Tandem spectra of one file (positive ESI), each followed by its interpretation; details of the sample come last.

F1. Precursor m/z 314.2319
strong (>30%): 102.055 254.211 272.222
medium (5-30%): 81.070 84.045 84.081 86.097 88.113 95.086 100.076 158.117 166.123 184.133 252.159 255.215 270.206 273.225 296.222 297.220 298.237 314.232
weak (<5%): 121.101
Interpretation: Composition C17H32NO4+; not identified further. RT 167 s.
Assigned peaks: 81.070 C6H9+; 84.045 C4H6NO+; 84.081 C5H10N+; 86.097 C5H12N+; 88.113 C5H14N+; 95.086 C7H11+; 100.076 C5H10NO+; 102.055 C4H8NO2+; 158.117 C8H16NO2+; 166.123 C10H16NO+; 184.133 C10H18NO2+; 252.159 C14H22NO3+ (loss of C3H10O); 254.211 C15H28NO2+ (loss of C2H4O2); 270.206 C15H28NO3+ (loss of C2H4O); 272.222 C15H30NO3+ (loss of C2H2O); 296.222 C17H30NO3+ (loss of H2O); 314.232 precursor

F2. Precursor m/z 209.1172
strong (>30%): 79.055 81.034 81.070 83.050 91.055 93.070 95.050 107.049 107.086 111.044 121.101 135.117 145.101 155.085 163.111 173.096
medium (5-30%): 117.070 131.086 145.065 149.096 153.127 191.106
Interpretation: Composition C12H17O3+; not identified further. RT 167 s.
Assigned peaks: 79.055 C6H7+; 81.034 C5H5O+; 81.070 C6H9+; 83.050 C5H7O+; 91.055 C7H7+; 93.070 C7H9+; 95.050 C6H7O+; 107.049 C7H7O+; 107.086 C8H11+; 111.044 C6H7O2+ (loss of C6H10O); 117.070 C9H9+ (loss of C3H8O3); 131.086 C10H11+ (loss of C2H6O3); 135.117 C10H15+ (loss of C2H2O3); 145.065 C10H9O+ (loss of C2H8O2); 145.101 C11H13+ (loss of CH2O2 + H2O); 149.096 C10H13O+ (loss of C2H4O2); 153.127 C10H17O+ (loss of C2O2); 155.085 C12H11+ (loss of 3 H2O); 163.111 C11H15O+ (loss of CH2O2); 173.096 C12H13O+ (loss of 2 H2O); 191.106 C12H15O2+ (loss of H2O)

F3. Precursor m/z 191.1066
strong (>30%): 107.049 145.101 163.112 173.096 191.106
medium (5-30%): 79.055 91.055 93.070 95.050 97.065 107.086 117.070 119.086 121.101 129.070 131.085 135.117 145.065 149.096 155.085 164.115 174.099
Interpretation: Composition C12H15O2+; not identified further. Co-elutes with F2, which gives this ion as a fragment: possibly formed in the source. RT 168 s.
Assigned peaks: 79.055 C6H7+; 91.055 C7H7+; 93.070 C7H9+ (loss of C5H6O2); 95.050 C6H7O+ (loss of C6H8O); 97.065 C6H9O+ (loss of C6H6O); 107.049 C7H7O+ (loss of C5H8O); 107.086 C8H11+ (loss of C4H4O2); 117.070 C9H9+ (loss of C3H6O2); 119.086 C9H11+ (loss of C3H4O2); 129.070 C10H9+ (loss of C2H6O2); 131.085 C10H11+ (loss of C2H4O2); 135.117 C10H15+ (loss of C2O2); 145.065 C10H9O+ (loss of C2H6O); 145.101 C11H13+ (loss of CH2O2); 149.096 C10H13O+ (loss of C2H2O); 155.085 C12H11+ (loss of 2 H2O); 163.112 C11H15O+ (loss of CO); 173.096 C12H13O+ (loss of H2O); 191.106 precursor

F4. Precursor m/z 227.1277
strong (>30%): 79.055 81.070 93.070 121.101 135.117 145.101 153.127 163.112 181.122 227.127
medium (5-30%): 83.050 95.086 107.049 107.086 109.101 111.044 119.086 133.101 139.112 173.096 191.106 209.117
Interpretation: Composition C12H19O4+; not identified further. RT 168 s.
Assigned peaks: 79.055 C6H7+; 81.070 C6H9+; 83.050 C5H7O+; 93.070 C7H9+; 95.086 C7H11+; 107.049 C7H7O+; 107.086 C8H11+; 109.101 C8H13+; 111.044 C6H7O2+; 119.086 C9H11+; 135.117 C10H15+ (loss of C2H4O4); 139.112 C9H15O+ (loss of C3H4O3); 145.101 C11H13+ (loss of CH6O4); 153.127 C10H17O+ (loss of C2H2O3); 163.112 C11H15O+ (loss of CH2O2 + H2O); 173.096 C12H13O+ (loss of 3 H2O); 181.122 C11H17O2+ (loss of CH2O2); 191.106 C12H15O2+ (loss of 2 H2O); 209.117 C12H17O3+ (loss of H2O); 227.127 precursor

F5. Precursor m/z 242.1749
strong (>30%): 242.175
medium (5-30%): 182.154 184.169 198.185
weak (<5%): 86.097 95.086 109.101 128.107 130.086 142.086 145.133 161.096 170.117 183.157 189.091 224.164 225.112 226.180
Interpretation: Composition C13H24NO3+; not identified further. RT 168 s.
Assigned peaks: 86.097 C5H12N+; 95.086 C7H11+; 109.101 C8H13+; 128.107 C7H14NO+; 130.086 C6H12NO2+; 142.086 C7H12NO2+; 170.117 C9H16NO2+ (loss of C4H8O); 182.154 C11H20NO+ (loss of C2H4O2); 184.169 C11H22NO+ (loss of C2H2O2); 198.185 C12H24NO+ (loss of CO2); 224.164 C13H22NO2+ (loss of H2O); 242.175 precursor

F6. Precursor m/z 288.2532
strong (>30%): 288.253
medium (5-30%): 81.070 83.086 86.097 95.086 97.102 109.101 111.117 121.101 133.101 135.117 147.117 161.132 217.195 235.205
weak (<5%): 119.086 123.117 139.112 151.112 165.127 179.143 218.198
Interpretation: Composition C16H34NO3+; not identified further. RT 168 s.
Assigned peaks: 81.070 C6H9+; 83.086 C6H11+; 95.086 C7H11+; 97.102 C7H13+; 109.101 C8H13+; 111.117 C8H15+; 119.086 C9H11+; 123.117 C9H15+; 135.117 C10H15+; 139.112 C9H15O+; 147.117 C11H15+; 151.112 C10H15O+; 217.195 C16H25+ (loss of H9NO3); 235.205 C16H27O+ (loss of 2 H2O + NH3); 288.253 precursor

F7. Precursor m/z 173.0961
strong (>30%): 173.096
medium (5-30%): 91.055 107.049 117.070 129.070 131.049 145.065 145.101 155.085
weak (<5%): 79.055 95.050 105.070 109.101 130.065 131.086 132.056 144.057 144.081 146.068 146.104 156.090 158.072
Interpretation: Composition C12H13O+; not identified further. May be an in-source fragment of F2. RT 169 s.
Assigned peaks: 79.055 C6H7+ (loss of C6H6O); 91.055 C7H7+ (loss of C5H6O); 95.050 C6H7O+ (loss of C6H6); 105.070 C8H9+ (loss of C4H4O); 107.049 C7H7O+ (loss of C5H6); 117.070 C9H9+ (loss of C3H4O); 129.070 C10H9+ (loss of C2H4O); 131.049 C9H7O+ (loss of C3H6); 131.086 C10H11+ (loss of C2H2O); 145.065 C10H9O+ (loss of C2H4); 145.101 C11H13+ (loss of CO); 155.085 C12H11+ (loss of H2O); 173.096 precursor

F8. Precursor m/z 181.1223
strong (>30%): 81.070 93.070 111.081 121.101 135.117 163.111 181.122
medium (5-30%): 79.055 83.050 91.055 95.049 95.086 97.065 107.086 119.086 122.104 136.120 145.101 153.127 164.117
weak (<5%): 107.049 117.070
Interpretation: Composition C11H17O2+; not identified further. May be an in-source fragment of F4. RT 169 s.
Assigned peaks: 79.055 C6H7+; 81.070 C6H9+; 83.050 C5H7O+ (loss of C6H10O); 91.055 C7H7+ (loss of C4H10O2); 93.070 C7H9+ (loss of C4H8O2); 95.049 C6H7O+ (loss of C5H10O); 95.086 C7H11+ (loss of C4H6O2); 97.065 C6H9O+ (loss of C5H8O); 107.049 C7H7O+ (loss of C4H10O); 107.086 C8H11+ (loss of C3H6O2); 111.081 C7H11O+ (loss of C4H6O); 117.070 C9H9+ (loss of C2H8O2); 119.086 C9H11+ (loss of C2H6O2); 135.117 C10H15+ (loss of CH2O2); 145.101 C11H13+ (loss of 2 H2O); 153.127 C10H17O+ (loss of CO); 163.111 C11H15O+ (loss of H2O); 181.122 precursor

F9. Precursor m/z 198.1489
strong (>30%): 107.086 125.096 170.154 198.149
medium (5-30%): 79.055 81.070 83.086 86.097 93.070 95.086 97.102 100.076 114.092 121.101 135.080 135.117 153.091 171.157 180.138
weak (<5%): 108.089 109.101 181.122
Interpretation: Composition C11H20NO2+; not identified further. RT 169 s.
Assigned peaks: 79.055 C6H7+; 81.070 C6H9+; 83.086 C6H11+; 93.070 C7H9+; 95.086 C7H11+; 97.102 C7H13+; 107.086 C8H11+ (loss of C3H9NO2); 109.101 C8H13+ (loss of C3H7NO2); 135.080 C9H11O+ (loss of C2H9NO); 135.117 C10H15+ (loss of CH5NO2); 153.091 C9H13O2+ (loss of C2H7N); 170.154 C10H20NO+ (loss of CO); 180.138 C11H18NO+ (loss of H2O); 181.122 C11H17O2+ (loss of NH3); 198.149 precursor

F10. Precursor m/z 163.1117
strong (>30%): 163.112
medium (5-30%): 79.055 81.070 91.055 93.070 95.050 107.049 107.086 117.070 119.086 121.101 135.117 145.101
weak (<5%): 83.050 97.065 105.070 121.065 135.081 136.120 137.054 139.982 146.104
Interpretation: Composition C11H15O+; not identified further. May be an in-source fragment of F4. RT 169 s.
Assigned peaks: 79.055 C6H7+ (loss of C5H8O); 81.070 C6H9+ (loss of C5H6O); 83.050 C5H7O+ (loss of C6H8); 91.055 C7H7+ (loss of C4H8O); 93.070 C7H9+ (loss of C4H6O); 95.050 C6H7O+ (loss of C5H8); 97.065 C6H9O+ (loss of C5H6); 105.070 C8H9+ (loss of C3H6O); 107.049 C7H7O+ (loss of C4H8); 107.086 C8H11+ (loss of C3H4O); 117.070 C9H9+ (loss of C2H6O); 119.086 C9H11+ (loss of C2H4O); 121.065 C8H9O+ (loss of C3H6); 135.081 C9H11O+ (loss of C2H4); 135.117 C10H15+ (loss of CO); 145.101 C11H13+ (loss of H2O); 163.112 precursor

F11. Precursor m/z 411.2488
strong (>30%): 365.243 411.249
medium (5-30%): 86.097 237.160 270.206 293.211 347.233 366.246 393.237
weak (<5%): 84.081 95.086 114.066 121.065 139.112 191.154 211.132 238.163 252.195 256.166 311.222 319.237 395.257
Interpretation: Best formula C21H34N2O6 as [M+H]+; not identified further. RT 170 s.
Assigned peaks: 84.081 C5H10N+; 86.097 C5H12N+; 95.086 C7H11+; 121.065 C8H9O+; 139.112 C9H15O+; 191.154 C12H19N2+; 237.160 C13H21N2O2+; 270.206 C15H28NO3+; 293.211 C18H29O3+; 311.222 C18H31O4+; 347.233 C20H31N2O3+ (loss of CH2O2 + H2O); 365.243 C20H33N2O4+ (loss of CH2O2); 411.249 precursor

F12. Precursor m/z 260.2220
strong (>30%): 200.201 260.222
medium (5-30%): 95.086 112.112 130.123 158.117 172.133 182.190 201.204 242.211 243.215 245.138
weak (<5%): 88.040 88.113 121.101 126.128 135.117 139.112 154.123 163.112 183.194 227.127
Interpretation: C14H30NO3+; most likely C14H29NO3 as [M+H]+. No structure assigned. RT 171 s.
Assigned peaks: 88.040 C3H6NO2+; 88.113 C5H14N+; 95.086 C7H11+; 112.112 C7H14N+; 130.123 C7H16NO+; 139.112 C9H15O+; 158.117 C8H16NO2+; 172.133 C9H18NO2+ (loss of C5H12O); 182.190 C12H24N+ (loss of C2H6O3); 200.201 C12H26NO+ (loss of C2H4O2); 242.211 C14H28NO2+ (loss of H2O); 260.222 precursor

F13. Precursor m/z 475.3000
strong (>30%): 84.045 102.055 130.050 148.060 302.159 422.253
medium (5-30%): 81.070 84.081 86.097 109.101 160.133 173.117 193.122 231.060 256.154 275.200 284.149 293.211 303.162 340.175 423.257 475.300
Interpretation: C23H43N2O8+; most likely C23H39NO8 as [M+NH4]+. No structure assigned. RT 171 s.
Assigned peaks: 81.070 C6H9+; 84.045 C4H6NO+; 84.081 C5H10N+; 86.097 C5H12N+; 102.055 C4H8NO2+; 109.101 C8H13+; 130.050 C5H8NO3+; 148.060 C5H10NO4+; 160.133 C8H18NO2+; 173.117 C9H17O3+; 193.122 C12H17O2+; 256.154 C13H22NO4+; 284.149 C14H22NO5+; 293.211 C18H29O3+; 302.159 C14H24NO6+; 422.253 C23H36NO6+ (loss of 2 H2O + NH3); 475.300 precursor

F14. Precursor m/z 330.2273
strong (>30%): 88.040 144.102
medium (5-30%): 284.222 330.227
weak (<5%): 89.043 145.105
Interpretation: C17H32NO5+; most likely C17H31NO5 as [M+H]+. No structure assigned. RT 172 s.
Assigned peaks: 88.040 C3H6NO2+; 144.102 C7H14NO2+; 284.222 C16H30NO3+ (loss of CH2O2); 330.227 precursor

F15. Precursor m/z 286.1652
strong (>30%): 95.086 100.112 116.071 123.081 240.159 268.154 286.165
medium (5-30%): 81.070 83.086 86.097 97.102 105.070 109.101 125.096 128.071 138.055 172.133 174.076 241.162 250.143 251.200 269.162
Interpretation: C14H24NO5+; most likely C14H23NO5 as [M+H]+. No structure assigned. Likely class: Carboxylic acids and derivatives. RT 172 s.
Assigned peaks: 81.070 C6H9+; 83.086 C6H11+; 86.097 C5H12N+; 95.086 C7H11+; 97.102 C7H13+; 100.112 C6H14N+; 105.070 C8H9+; 109.101 C8H13+; 116.071 C5H10NO2+; 123.081 C8H11O+; 128.071 C6H10NO2+; 138.055 C7H8NO2+; 172.133 C9H18NO2+; 174.076 C7H12NO4+; 240.159 C13H22NO3+ (loss of CH2O2); 250.143 C14H20NO3+ (loss of 2 H2O); 268.154 C14H22NO4+ (loss of H2O); 269.162 C14H23NO4+•; 286.165 precursor

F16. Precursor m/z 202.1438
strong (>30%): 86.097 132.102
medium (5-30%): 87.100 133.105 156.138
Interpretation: Composition C10H20NO3+; not identified further. Likely class: Carboxylic acids and derivatives. RT 172 s.
Assigned peaks: 86.097 C5H12N+; 132.102 C6H14NO2+ (loss of C4H6O); 156.138 C9H18NO+ (loss of CH2O2)

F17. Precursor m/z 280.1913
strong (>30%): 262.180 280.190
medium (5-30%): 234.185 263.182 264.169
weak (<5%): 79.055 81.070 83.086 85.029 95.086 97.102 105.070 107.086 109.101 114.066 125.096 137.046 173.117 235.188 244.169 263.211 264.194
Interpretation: Composition C16H26NO3+; not identified further. RT 173 s.
Assigned peaks: 81.070 C6H9+; 95.086 C7H11+; 97.102 C7H13+; 109.101 C8H13+; 173.117 C9H17O3+; 234.185 C15H24NO+ (loss of CH2O2); 262.180 C16H24NO2+ (loss of H2O); 280.190 precursor

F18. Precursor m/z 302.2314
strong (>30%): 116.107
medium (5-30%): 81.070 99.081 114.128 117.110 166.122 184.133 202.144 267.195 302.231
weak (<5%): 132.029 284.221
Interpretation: Composition C16H32NO4+; not identified further. RT 173 s.
Assigned peaks: 81.070 C6H9+; 99.081 C6H11O+; 114.128 C7H16N+; 116.107 C6H14NO+; 132.029 C4H6NO4+; 166.122 C10H16NO+; 184.133 C10H18NO2+; 202.144 C10H20NO3+; 284.221 C16H30NO3+ (loss of H2O); 302.231 precursor

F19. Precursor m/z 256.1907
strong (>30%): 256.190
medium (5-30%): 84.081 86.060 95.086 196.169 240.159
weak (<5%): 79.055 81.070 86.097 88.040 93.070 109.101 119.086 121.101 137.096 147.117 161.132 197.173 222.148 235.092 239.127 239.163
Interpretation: Composition C14H26NO3+; not identified further. RT 174 s.
Assigned peaks: 79.055 C6H7+; 81.070 C6H9+; 84.081 C5H10N+; 86.060 C4H8NO+; 86.097 C5H12N+; 88.040 C3H6NO2+; 93.070 C7H9+; 95.086 C7H11+; 109.101 C8H13+; 119.086 C9H11+; 137.096 C9H13O+; 147.117 C11H15+; 161.132 C12H17+ (loss of C2H9NO3); 196.169 C12H22NO+ (loss of C2H4O2); 222.148 C13H20NO2+ (loss of CH6O); 240.159 C13H22NO3+ (loss of CH4); 256.190 precursor

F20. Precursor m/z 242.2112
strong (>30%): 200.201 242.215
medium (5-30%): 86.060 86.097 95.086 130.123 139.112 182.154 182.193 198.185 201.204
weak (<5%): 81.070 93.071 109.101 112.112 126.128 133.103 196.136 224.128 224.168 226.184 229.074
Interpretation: C14H28NO2+; most likely C14H27NO2 as [M+H]+. No structure assigned. RT 174 s.
Assigned peaks: 86.060 C4H8NO+; 86.097 C5H12N+; 95.086 C7H11+; 109.101 C8H13+; 130.123 C7H16NO+; 139.112 C9H15O+; 182.154 C11H20NO+ (loss of C3H8O); 198.185 C12H24NO+ (loss of C2H4O); 200.201 C12H26NO+ (loss of C2H2O)

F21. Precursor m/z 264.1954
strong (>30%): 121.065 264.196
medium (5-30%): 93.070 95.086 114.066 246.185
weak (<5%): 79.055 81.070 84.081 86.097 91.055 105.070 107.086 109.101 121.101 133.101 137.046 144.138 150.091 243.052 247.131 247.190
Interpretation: Composition C16H26NO2+; not identified further. RT 175 s.
Chance of each structure for C16H25NO2 [M+H]+: N-[2-(4-hydroxyphenyl)ethyl]octanamide, CCCCCCCC(=O)NCCc1ccc(O)cc1, p=28%; not listed, p=72%
Assigned peaks: 79.055 C6H7+; 81.070 C6H9+; 84.081 C5H10N+; 86.097 C5H12N+; 91.055 C7H7+; 93.070 C7H9+; 95.086 C7H11+; 105.070 C8H9+; 107.086 C8H11+; 109.101 C8H13+; 121.065 C8H9O+; 144.138 C8H18NO+; 150.091 C9H12NO+; 246.185 C16H24NO+ (loss of H2O); 264.196 precursor

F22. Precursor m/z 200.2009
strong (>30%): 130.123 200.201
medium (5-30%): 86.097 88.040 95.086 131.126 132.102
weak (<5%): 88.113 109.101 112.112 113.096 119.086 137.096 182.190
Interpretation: C12H26NO+; most likely C12H25NO as [M+H]+. No structure assigned. RT 175 s.
Assigned peaks: 86.097 C5H12N+; 88.113 C5H14N+; 95.086 C7H11+; 112.112 C7H14N+ (loss of C5H12O); 113.096 C7H13O+ (loss of C5H13N); 130.123 C7H16NO+ (loss of C5H10); 182.190 C12H24N+ (loss of H2O); 200.201 precursor

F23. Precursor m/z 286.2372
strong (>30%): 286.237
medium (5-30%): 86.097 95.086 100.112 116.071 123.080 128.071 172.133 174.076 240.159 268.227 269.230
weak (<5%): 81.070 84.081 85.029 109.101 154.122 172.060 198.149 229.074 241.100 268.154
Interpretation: Composition C16H32NO3+; not identified further. RT 176 s.
Assigned peaks: 81.070 C6H9+; 84.081 C5H10N+; 85.029 C4H5O2+; 86.097 C5H12N+; 95.086 C7H11+; 100.112 C6H14N+; 109.101 C8H13+; 116.071 C5H10NO2+; 123.080 C8H11O+; 128.071 C6H10NO2+; 154.122 C9H16NO+; 172.133 C9H18NO2+; 198.149 C11H20NO2+ (loss of C5H12O); 268.227 C16H30NO2+ (loss of H2O); 286.237 precursor

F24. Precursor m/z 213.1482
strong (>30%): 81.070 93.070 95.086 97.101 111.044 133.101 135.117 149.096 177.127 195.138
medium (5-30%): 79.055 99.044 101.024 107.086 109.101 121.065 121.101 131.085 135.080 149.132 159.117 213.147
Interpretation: Composition C12H21O3+; not identified further. RT 176 s.
Assigned peaks: 79.055 C6H7+; 81.070 C6H9+; 93.070 C7H9+; 95.086 C7H11+; 97.101 C7H13+; 99.044 C5H7O2+; 101.024 C4H5O3+; 107.086 C8H11+; 109.101 C8H13+; 111.044 C6H7O2+; 131.085 C10H11+ (loss of C2H10O3); 135.080 C9H11O+ (loss of C3H10O2); 135.117 C10H15+ (loss of C2H6O3); 149.096 C10H13O+ (loss of C2H8O2); 149.132 C11H17+ (loss of CH2O2 + H2O); 159.117 C12H15+ (loss of 3 H2O); 177.127 C12H17O+ (loss of 2 H2O); 195.138 C12H19O2+ (loss of H2O); 213.147 precursor

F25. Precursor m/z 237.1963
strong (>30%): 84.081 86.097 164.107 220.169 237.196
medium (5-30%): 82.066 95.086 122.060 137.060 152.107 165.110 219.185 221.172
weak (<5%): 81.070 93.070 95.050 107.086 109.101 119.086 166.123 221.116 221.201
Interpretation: C14H25N2O+; most likely C14H24N2O as [M+H]+. No structure assigned. RT 177 s.
Assigned peaks: 81.070 C6H9+; 82.066 C5H8N+; 84.081 C5H10N+; 86.097 C5H12N+; 93.070 C7H9+; 95.050 C6H7O+; 95.086 C7H11+; 107.086 C8H11+; 109.101 C8H13+; 119.086 C9H11+; 122.060 C7H8NO+; 152.107 C9H14NO+ (loss of C5H11N); 164.107 C10H14NO+ (loss of C4H11N); 166.123 C10H16NO+ (loss of C4H9N); 219.185 C14H23N2+ (loss of H2O); 220.169 C14H22NO+ (loss of NH3); 237.196 precursor

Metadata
Organism listed for the study: Homo sapiens
Instrument: Q Exactive
Preparation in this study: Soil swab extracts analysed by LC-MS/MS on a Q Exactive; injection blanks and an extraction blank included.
Sample: setting: pine forest; material: soil beneath corpse left hip; time: 14 days since placement; treatment: corpse decomposition; health: post rupture
Project: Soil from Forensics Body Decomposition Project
Keywords: Corpse, Swab, Decomposition
